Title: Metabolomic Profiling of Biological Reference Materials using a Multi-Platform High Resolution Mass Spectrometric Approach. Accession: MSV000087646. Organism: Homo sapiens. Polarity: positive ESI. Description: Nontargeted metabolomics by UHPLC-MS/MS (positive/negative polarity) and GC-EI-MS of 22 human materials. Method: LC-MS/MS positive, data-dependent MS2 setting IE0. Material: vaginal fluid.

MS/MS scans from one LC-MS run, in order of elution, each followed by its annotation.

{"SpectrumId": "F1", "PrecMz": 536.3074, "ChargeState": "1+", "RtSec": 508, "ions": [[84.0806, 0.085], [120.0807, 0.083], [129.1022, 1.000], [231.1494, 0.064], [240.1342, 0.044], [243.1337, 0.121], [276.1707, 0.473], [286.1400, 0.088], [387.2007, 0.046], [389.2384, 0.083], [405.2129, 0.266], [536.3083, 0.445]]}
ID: Likely formula C26H41N5O7 ([M+H]+, ion C26H42N5O7+). Likely class: Polypeptides. Confidence 0.99.
Chance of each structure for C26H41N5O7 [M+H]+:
- CC(C)CC(NC(=O)C(CCC(=O)O)NC(=O)C(CCCCN)NC(=O)C(N)Cc1ccccc1)C(=O)O (in silico) (0.07)
- CCC(C)C(NC(=O)C(CCC(=O)O)NC(=O)C(CCCCN)NC(=O)C(N)Cc1ccccc1)C(=O)O (in silico) (0.03)
- other (0.90)
Assigned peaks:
- m/z 84.0806 C5H10N+
- m/z 120.0807 C8H10N+
- m/z 129.1022 C6H13N2O+
- m/z 231.1494 C14H19N2O+
- m/z 240.1342 C11H18N3O3+
- m/z 243.1337 C11H19N2O4+
- m/z 276.1707 C15H22N3O2+
- m/z 286.1400 C12H20N3O5+
- m/z 389.2384 C17H33N4O6+
- m/z 405.2129 C20H29N4O5+
- m/z 536.3083 precursor

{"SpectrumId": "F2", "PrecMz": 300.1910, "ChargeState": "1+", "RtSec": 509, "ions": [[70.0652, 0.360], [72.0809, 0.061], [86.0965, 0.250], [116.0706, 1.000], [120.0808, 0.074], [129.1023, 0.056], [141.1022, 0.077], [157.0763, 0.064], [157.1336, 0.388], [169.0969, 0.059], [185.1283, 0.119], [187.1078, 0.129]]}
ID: Likely formula C14H25N3O4 ([M+H]+, ion C14H26N3O4+). Likely class: Carboxylic acids and derivatives. Confidence 0.98.
Chance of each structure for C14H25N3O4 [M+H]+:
- Ala-Ile-Pro, CCC(C)C(NC(=O)C(C)N)C(=O)N1CCCC1C(=O)O (0.50)
- Ala-Leu-Pro, CC(C)CC(NC(=O)C(C)N)C(=O)N1CCCC1C(=O)O (0.04)
- Leu-Ala-Pro, CC(C)CC(N)C(=O)NC(C)C(=O)N1CCCC1C(=O)O (0.03)
- other (0.43)
Assigned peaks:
- m/z 70.0652 C4H8N+
- m/z 72.0809 C4H10N+
- m/z 86.0965 C5H12N+
- m/z 116.0706 C5H10NO2+
- m/z 120.0808 C8H10N+
- m/z 129.1023 C6H13N2O+
- m/z 141.1022 C7H13N2O+
- m/z 157.0763 C10H9N2+
- m/z 157.1336 C8H17N2O+
- m/z 169.0969 C8H13N2O2+
- m/z 185.1283 C9H17N2O2+
- m/z 187.1078 C8H15N2O3+

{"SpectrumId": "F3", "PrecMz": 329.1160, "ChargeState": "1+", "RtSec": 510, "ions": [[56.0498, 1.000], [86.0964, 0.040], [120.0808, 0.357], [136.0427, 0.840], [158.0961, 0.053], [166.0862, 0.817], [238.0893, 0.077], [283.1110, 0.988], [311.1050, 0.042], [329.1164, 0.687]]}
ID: Likely formula C14H20N2O5S ([M+H]+, ion C14H21N2O5S+). Likely class: Carboxylic acids and derivatives. Confidence 1.00.
Chance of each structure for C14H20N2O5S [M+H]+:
- CS(=O)(=O)CCC(N)C(=O)NC(Cc1ccccc1)C(=O)O (in silico) (0.19)
- other (0.81)
Assigned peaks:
- m/z 56.0498 C3H6N+
- m/z 86.0964 C5H12N+
- m/z 120.0808 C8H10N+
- m/z 136.0427 C4H10NO2S+
- m/z 158.0961 C11H12N+
- m/z 166.0862 C9H12NO2+
- m/z 238.0893 C12H16NO2S+ (C2H5NO3 lost)
- m/z 283.1110 C13H19N2O3S+ (CH2O2 lost)
- m/z 311.1050 C14H19N2O4S+ (H2O lost)
- m/z 329.1164 precursor

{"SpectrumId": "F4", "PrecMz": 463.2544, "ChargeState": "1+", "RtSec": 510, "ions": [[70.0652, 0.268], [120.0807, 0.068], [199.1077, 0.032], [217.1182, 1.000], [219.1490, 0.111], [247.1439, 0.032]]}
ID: The ion is C23H35N4O6+. Confidence 0.99.
Assigned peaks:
- m/z 70.0652 C4H8N+
- m/z 120.0807 C8H10N+
- m/z 217.1182 C9H17N2O4+
- m/z 219.1490 C13H19N2O+

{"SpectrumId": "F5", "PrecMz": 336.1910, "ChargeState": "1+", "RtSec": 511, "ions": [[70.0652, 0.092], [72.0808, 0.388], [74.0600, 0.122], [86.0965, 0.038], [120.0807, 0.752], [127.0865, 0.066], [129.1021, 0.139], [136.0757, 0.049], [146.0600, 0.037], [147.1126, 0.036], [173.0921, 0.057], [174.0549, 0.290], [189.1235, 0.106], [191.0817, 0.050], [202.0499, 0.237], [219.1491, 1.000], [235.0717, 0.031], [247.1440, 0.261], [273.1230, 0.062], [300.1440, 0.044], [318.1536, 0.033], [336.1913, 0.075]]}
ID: Likely formula C17H25N3O4 ([M+H]+, ion C17H26N3O4+). Confidence 0.95.
Chance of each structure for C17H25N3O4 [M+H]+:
- Phe-Val-Ala, CC(NC(=O)C(NC(=O)C(N)Cc1ccccc1)C(C)C)C(=O)O (0.45)
- Phe-Ala-Val, CC(NC(=O)C(N)Cc1ccccc1)C(=O)NC(C(=O)O)C(C)C (0.08)
- other (0.47)
Assigned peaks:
- m/z 70.0652 C4H8N+
- m/z 72.0808 C4H10N+
- m/z 74.0600 C3H8NO+
- m/z 120.0807 C8H10N+
- m/z 127.0865 C6H11N2O+
- m/z 129.1021 C6H13N2O+
- m/z 136.0757 C8H10NO+
- m/z 173.0921 C7H13N2O3+
- m/z 174.0549 C10H8NO2+
- m/z 189.1235 C8H17N2O3+
- m/z 191.0817 C10H11N2O2+
- m/z 219.1491 C13H19N2O+
- m/z 247.1440 C14H19N2O2+ (C3H7NO2 lost)
- m/z 273.1230 C15H17N2O3+ (C2H9NO lost)
- m/z 336.1913 precursor

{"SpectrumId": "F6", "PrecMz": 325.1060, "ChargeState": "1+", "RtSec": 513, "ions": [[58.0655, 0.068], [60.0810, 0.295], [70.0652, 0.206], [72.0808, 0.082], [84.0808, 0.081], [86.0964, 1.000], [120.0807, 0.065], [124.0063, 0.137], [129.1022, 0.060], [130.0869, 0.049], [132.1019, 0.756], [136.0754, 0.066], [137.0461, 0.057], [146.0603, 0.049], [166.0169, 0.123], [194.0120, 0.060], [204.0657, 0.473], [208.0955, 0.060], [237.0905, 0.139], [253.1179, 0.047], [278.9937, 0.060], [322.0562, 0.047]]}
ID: Likely formula C11H20N2O7S ([M+H]+, ion C11H21N2O7S+). Likely class: Carboxylic acids and derivatives. Confidence 0.97.
Assigned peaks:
- m/z 58.0655 C3H8N+
- m/z 60.0810 C3H10N+
- m/z 70.0652 C4H8N+
- m/z 72.0808 C4H10N+
- m/z 84.0808 C5H10N+
- m/z 86.0964 C5H12N+
- m/z 120.0807 C8H10N+
- m/z 124.0063 C2H6NO3S+
- m/z 129.1022 C6H13N2O+
- m/z 130.0869 C6H12NO2+
- m/z 132.1019 C6H14NO2+
- m/z 136.0754 C8H10NO+
- m/z 146.0603 C9H8NO+
- m/z 166.0169 C4H8NO4S+
- m/z 194.0120 C5H8NO5S+
- m/z 237.0905 C8H17N2O4S+ (C3H4O3 lost)

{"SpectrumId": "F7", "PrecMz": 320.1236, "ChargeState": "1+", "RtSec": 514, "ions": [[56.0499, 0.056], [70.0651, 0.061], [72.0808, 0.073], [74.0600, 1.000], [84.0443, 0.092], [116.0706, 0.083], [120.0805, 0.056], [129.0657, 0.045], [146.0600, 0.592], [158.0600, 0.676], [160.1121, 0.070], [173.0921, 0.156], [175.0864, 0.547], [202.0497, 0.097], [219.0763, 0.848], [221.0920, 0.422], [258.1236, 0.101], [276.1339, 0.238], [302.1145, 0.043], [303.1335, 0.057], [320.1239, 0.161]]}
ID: Likely formula C15H17N3O5 ([M+H]+, ion C15H18N3O5+). Confidence 0.82.
Assigned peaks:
- m/z 56.0499 C3H6N+
- m/z 70.0651 C4H8N+
- m/z 72.0808 C4H10N+
- m/z 74.0600 C3H8NO+
- m/z 84.0443 C4H6NO+
- m/z 116.0706 C5H10NO2+
- m/z 120.0805 C8H10N+
- m/z 129.0657 C5H9N2O2+
- m/z 146.0600 C9H8NO+
- m/z 158.0600 C10H8NO+
- m/z 160.1121 C11H14N+
- m/z 173.0921 C7H13N2O3+
- m/z 175.0864 C10H11N2O+
- m/z 202.0497 C11H8NO3+
- m/z 219.0763 C11H11N2O3+
- m/z 221.0920 C11H13N2O3+ (C4H5NO2 lost)
- m/z 258.1236 C14H16N3O2+ (CH2O3 lost)
- m/z 276.1339 C14H18N3O3+ (CO2 lost)
- m/z 302.1145 C15H16N3O4+ (H2O lost)
- m/z 320.1239 precursor

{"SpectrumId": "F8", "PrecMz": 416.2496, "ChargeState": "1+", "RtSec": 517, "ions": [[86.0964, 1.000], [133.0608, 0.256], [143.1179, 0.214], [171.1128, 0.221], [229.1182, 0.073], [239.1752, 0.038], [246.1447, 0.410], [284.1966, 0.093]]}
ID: Likely formula C18H33N5O6 ([M+H]+, ion C18H34N5O6+). Confidence 0.95.
Assigned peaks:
- m/z 86.0964 C5H12N+
- m/z 133.0608 C4H9N2O3+
- m/z 143.1179 C7H15N2O+
- m/z 171.1128 C8H15N2O2+
- m/z 229.1182 C10H17N2O4+
- m/z 246.1447 C10H20N3O4+
- m/z 284.1966 C14H26N3O3+

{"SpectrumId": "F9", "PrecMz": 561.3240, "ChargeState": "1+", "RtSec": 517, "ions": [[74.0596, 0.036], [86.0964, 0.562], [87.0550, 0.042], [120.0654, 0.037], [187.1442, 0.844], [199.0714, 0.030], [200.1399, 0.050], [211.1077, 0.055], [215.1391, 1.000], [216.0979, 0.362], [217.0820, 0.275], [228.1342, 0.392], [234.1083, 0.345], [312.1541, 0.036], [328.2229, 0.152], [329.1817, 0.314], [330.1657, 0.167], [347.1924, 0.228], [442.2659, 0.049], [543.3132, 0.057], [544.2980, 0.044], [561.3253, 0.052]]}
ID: Likely formula C24H44N6O9 ([M+H]+, ion C24H45N6O9+). Likely class: Carboxylic acids and derivatives. Confidence 1.00.
Assigned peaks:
- m/z 86.0964 C5H12N+
- m/z 87.0550 C3H7N2O+
- m/z 187.1442 C9H19N2O2+
- m/z 200.1399 C9H18N3O2+
- m/z 211.1077 C10H15N2O3+
- m/z 215.1391 C10H19N2O3+
- m/z 216.0979 C8H14N3O4+
- m/z 217.0820 C8H13N2O5+
- m/z 228.1342 C10H18N3O3+
- m/z 234.1083 C8H16N3O5+
- m/z 328.2229 C16H30N3O4+
- m/z 329.1817 C14H25N4O5+
- m/z 330.1657 C14H24N3O6+
- m/z 347.1924 C14H27N4O6+
- m/z 442.2659 C20H36N5O6+
- m/z 543.3132 C24H43N6O8+ (H2O lost)
- m/z 544.2980 C24H42N5O9+ (NH3 lost)
- m/z 561.3253 precursor

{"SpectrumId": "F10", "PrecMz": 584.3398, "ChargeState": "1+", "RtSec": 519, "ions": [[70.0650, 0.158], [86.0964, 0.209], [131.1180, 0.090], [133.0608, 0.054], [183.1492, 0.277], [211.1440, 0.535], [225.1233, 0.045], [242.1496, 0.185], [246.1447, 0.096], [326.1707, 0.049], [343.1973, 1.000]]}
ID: Likely formula C26H45N7O8 ([M+H]+, ion C26H46N7O8+). Likely class: Polypeptides. Confidence 0.99.
Assigned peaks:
- m/z 70.0650 C4H8N+
- m/z 86.0964 C5H12N+
- m/z 131.1180 C6H15N2O+
- m/z 133.0608 C4H9N2O3+
- m/z 183.1492 C10H19N2O+
- m/z 211.1440 C11H19N2O2+
- m/z 225.1233 C11H17N2O3+
- m/z 242.1496 C11H20N3O3+
- m/z 246.1447 C10H20N3O4+
- m/z 326.1707 C15H24N3O5+
- m/z 343.1973 C15H27N4O5+

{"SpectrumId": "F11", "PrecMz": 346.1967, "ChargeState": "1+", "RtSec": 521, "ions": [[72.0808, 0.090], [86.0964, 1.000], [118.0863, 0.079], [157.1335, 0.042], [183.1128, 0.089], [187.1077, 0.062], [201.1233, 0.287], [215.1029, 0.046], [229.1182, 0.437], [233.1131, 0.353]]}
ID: Likely formula C15H27N3O6 ([M+H]+, ion C15H28N3O6+). Likely class: Polypeptides. Confidence 1.00.
Chance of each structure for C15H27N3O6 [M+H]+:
- Ile-Asp-Val, CCC(C)C(N)C(=O)NC(CC(=O)O)C(=O)NC(C(=O)O)C(C)C (0.48)
- Leu-Asp-Val, CC(C)CC(N)C(=O)NC(CC(=O)O)C(=O)NC(C(=O)O)C(C)C (0.17)
- other (0.35)
Assigned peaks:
- m/z 72.0808 C4H10N+
- m/z 86.0964 C5H12N+
- m/z 118.0863 C5H12NO2+
- m/z 157.1335 C8H17N2O+
- m/z 183.1128 C9H15N2O2+
- m/z 187.1077 C8H15N2O3+
- m/z 201.1233 C9H17N2O3+
- m/z 215.1029 C9H15N2O4+
- m/z 229.1182 C10H17N2O4+
- m/z 233.1131 C9H17N2O5+

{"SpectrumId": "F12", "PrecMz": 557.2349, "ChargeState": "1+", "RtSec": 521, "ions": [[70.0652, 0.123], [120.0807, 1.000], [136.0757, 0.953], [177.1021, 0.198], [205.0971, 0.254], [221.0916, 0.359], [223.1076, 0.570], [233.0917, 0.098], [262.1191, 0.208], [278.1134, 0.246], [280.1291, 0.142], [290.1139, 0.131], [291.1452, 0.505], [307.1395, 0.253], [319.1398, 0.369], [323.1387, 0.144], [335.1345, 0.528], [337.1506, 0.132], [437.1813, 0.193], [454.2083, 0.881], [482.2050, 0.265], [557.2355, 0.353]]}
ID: Likely formula C26H32N6O8 ([M+H]+, ion C26H33N6O8+). Likely class: Polypeptides. Confidence 0.98.
Chance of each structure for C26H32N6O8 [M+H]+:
- NC(Cc1ccccc1)C(=O)NCC(=O)NCC(=O)NCC(=O)NC(Cc1ccc(O)cc1)C(=O)NCC(=O)O (in silico) (0.07)
- NC(Cc1ccc(O)cc1)C(=O)NCC(=O)NCC(=O)NCC(=O)NC(Cc1ccccc1)C(=O)NCC(=O)O (in silico) (0.03)
- other (0.90)
Assigned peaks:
- m/z 70.0652 C4H8N+
- m/z 120.0807 C8H10N+
- m/z 136.0757 C8H10NO+
- m/z 177.1021 C10H13N2O+
- m/z 205.0971 C11H13N2O2+
- m/z 221.0916 C11H13N2O3+
- m/z 223.1076 C11H15N2O3+
- m/z 233.0917 C12H13N2O3+
- m/z 262.1191 C13H16N3O3+
- m/z 278.1134 C13H16N3O4+
- m/z 280.1291 C13H18N3O4+
- m/z 290.1139 C14H16N3O4+
- m/z 291.1452 C14H19N4O3+
- m/z 323.1387 C19H19N2O3+
- m/z 335.1345 C15H19N4O5+
- m/z 337.1506 C15H21N4O5+
- m/z 437.1813 C23H25N4O5+
- m/z 454.2083 C23H28N5O5+
- m/z 557.2355 precursor

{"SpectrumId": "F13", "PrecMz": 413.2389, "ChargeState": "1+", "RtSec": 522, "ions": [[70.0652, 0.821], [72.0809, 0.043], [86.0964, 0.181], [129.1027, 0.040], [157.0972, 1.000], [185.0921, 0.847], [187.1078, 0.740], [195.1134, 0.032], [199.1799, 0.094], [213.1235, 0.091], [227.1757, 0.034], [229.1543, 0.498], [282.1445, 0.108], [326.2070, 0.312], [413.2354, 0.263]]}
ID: Likely formula C19H32N4O6 ([M+H]+, ion C19H33N4O6+). Likely class: Polypeptides. Confidence 0.99.
Assigned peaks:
- m/z 70.0652 C4H8N+
- m/z 72.0809 C4H10N+
- m/z 86.0964 C5H12N+
- m/z 157.0972 C7H13N2O2+
- m/z 185.0921 C8H13N2O3+
- m/z 187.1078 C8H15N2O3+
- m/z 199.1799 C11H23N2O+
- m/z 213.1235 C10H17N2O3+
- m/z 229.1543 C11H21N2O3+
- m/z 282.1445 C13H20N3O4+
- m/z 326.2070 C16H28N3O4+ (C3H5NO2 lost)
- m/z 413.2354 precursor

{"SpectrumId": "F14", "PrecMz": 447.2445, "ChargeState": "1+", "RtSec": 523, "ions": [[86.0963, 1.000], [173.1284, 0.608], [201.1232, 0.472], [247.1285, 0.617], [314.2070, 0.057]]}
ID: Likely formula C19H34N4O8 ([M+H]+, ion C19H35N4O8+). Confidence 1.00.
Assigned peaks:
- m/z 86.0963 C5H12N+
- m/z 173.1284 C8H17N2O2+
- m/z 201.1232 C9H17N2O3+
- m/z 247.1285 C10H19N2O5+
- m/z 314.2070 C15H28N3O4+

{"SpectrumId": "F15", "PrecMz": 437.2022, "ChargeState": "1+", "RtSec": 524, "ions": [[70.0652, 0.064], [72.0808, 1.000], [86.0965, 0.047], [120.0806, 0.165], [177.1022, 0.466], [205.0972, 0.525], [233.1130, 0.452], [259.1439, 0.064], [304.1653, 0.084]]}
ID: Likely formula C20H28N4O7 ([M+H]+, ion C20H29N4O7+). Confidence 0.99.
Chance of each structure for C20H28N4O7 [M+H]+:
- CC(C)C(NC(=O)C(Cc1ccccc1)NC(=O)CN)C(=O)NC(CC(=O)O)C(=O)O (in silico) (0.21)
- other (0.79)
Assigned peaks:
- m/z 70.0652 C4H8N+
- m/z 72.0808 C4H10N+
- m/z 86.0965 C5H12N+
- m/z 120.0806 C8H10N+
- m/z 177.1022 C10H13N2O+
- m/z 205.0972 C11H13N2O2+
- m/z 233.1130 C9H17N2O5+
- m/z 259.1439 C15H19N2O2+
- m/z 304.1653 C16H22N3O3+

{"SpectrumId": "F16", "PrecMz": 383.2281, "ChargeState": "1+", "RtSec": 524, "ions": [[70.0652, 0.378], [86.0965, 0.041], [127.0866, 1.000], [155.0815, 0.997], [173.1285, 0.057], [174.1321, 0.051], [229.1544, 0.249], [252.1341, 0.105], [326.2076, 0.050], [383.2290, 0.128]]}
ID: Likely formula C18H30N4O5 ([M+H]+, ion C18H31N4O5+). Likely class: Polypeptides. Confidence 0.99.
Chance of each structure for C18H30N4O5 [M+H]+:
- CC(C)CC(NC(=O)C1CCCN1C(=O)C1CCCN1C(=O)CN)C(=O)O (in silico) (0.10)
- CCC(C)C(NC(=O)C1CCCN1C(=O)C1CCCN1C(=O)CN)C(=O)O (in silico) (0.06)
- other (0.84)
Assigned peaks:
- m/z 70.0652 C4H8N+
- m/z 86.0965 C5H12N+
- m/z 127.0866 C6H11N2O+
- m/z 155.0815 C7H11N2O2+
- m/z 173.1285 C8H17N2O2+
- m/z 229.1544 C11H21N2O3+
- m/z 252.1341 C12H18N3O3+
- m/z 326.2076 C16H28N3O4+ (C2H3NO lost)
- m/z 383.2290 precursor

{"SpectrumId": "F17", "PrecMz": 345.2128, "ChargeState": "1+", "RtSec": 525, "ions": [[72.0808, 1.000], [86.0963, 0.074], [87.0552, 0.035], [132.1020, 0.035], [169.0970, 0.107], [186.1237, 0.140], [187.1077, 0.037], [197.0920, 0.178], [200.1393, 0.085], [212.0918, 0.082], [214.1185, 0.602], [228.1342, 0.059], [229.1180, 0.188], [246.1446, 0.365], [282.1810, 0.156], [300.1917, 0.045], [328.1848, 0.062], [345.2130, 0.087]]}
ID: Likely formula C15H28N4O5 ([M+H]+, ion C15H29N4O5+). Confidence 0.91.
Chance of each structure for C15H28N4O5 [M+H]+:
- Val-Asn-Ile, CCC(C)C(NC(=O)C(CC(N)=O)NC(=O)C(N)C(C)C)C(=O)O (0.17)
- Val-Asn-Leu, CC(C)CC(NC(=O)C(CC(N)=O)NC(=O)C(N)C(C)C)C(=O)O (0.14)
- other (0.69)
Assigned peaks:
- m/z 72.0808 C4H10N+
- m/z 86.0963 C5H12N+
- m/z 169.0970 C8H13N2O2+
- m/z 186.1237 C8H16N3O2+
- m/z 197.0920 C9H13N2O3+
- m/z 200.1393 C9H18N3O2+
- m/z 212.0918 C10H14NO4+
- m/z 214.1185 C9H16N3O3+
- m/z 228.1342 C10H18N3O3+
- m/z 229.1180 C10H17N2O4+
- m/z 246.1446 C10H20N3O4+ (C5H9NO lost)
- m/z 282.1810 C14H24N3O3+ (CH5NO2 lost)
- m/z 300.1917 C14H26N3O4+ (CH3NO lost)
- m/z 345.2130 precursor

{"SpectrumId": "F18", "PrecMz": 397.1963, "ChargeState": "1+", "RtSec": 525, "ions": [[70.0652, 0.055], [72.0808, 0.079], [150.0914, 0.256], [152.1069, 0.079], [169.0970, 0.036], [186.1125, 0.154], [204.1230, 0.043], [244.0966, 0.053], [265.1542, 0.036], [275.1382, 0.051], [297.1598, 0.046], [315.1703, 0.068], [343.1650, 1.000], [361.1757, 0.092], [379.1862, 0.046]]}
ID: Likely formula C19H28N2O7 ([M+H]+, ion C19H29N2O7+). Likely class: Carboxylic acids and derivatives. Confidence 0.90.
Assigned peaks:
- m/z 70.0652 C4H8N+
- m/z 72.0808 C4H10N+
- m/z 150.0914 C9H12NO+
- m/z 152.1069 C9H14NO+
- m/z 186.1125 C9H16NO3+
- m/z 204.1230 C9H18NO4+
- m/z 275.1382 C15H19N2O3+
- m/z 297.1598 C18H21N2O2+
- m/z 315.1703 C18H23N2O3+ (CH6O4 lost)
- m/z 343.1650 C19H23N2O4+ (3 H2O lost)
- m/z 361.1757 C19H25N2O5+ (2 H2O lost)
- m/z 379.1862 C19H27N2O6+ (H2O lost)

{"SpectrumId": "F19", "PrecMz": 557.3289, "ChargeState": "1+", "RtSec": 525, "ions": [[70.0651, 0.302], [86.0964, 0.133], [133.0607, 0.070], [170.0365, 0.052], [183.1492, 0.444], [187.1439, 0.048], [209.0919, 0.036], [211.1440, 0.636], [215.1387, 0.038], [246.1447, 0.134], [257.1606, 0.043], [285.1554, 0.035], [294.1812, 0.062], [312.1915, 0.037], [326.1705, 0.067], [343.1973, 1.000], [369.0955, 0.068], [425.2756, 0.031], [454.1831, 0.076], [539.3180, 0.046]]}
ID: Likely formula C25H44N6O8 ([M+H]+, ion C25H45N6O8+). Likely class: Polypeptides. Confidence 1.00.
Assigned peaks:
- m/z 70.0651 C4H8N+
- m/z 86.0964 C5H12N+
- m/z 133.0607 C4H9N2O3+
- m/z 183.1492 C10H19N2O+
- m/z 187.1439 C9H19N2O2+
- m/z 211.1440 C11H19N2O2+
- m/z 246.1447 C10H20N3O4+
- m/z 257.1606 C11H21N4O3+
- m/z 294.1812 C15H24N3O3+
- m/z 326.1705 C15H24N3O5+
- m/z 343.1973 C15H27N4O5+
- m/z 539.3180 C25H43N6O7+ (H2O lost)

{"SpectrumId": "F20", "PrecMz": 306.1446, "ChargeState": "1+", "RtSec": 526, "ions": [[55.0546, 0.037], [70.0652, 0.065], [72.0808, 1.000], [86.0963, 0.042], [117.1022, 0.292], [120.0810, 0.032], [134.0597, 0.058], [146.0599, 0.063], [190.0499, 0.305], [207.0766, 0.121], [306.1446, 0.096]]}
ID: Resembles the [M+H]+ spectrum of Val-trp (CC(C)C(N)C(=O)NC(Cc1c[nH]c2ccccc12)C(=O)O, m/z 304.1656); the precursor differs by +O -CH2. Likely C15H19N3O4, observed as [M+H]+. The formula is firmer than the structure.
Assigned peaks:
- m/z 55.0546 C4H7+
- m/z 70.0652 C4H8N+
- m/z 72.0808 C4H10N+
- m/z 86.0963 C5H12N+
- m/z 120.0810 C8H10N+
- m/z 134.0597 C8H8NO+
- m/z 146.0599 C9H8NO+
- m/z 190.0499 C10H8NO3+
- m/z 207.0766 C10H11N2O3+ (C5H9NO lost)
- m/z 306.1446 precursor
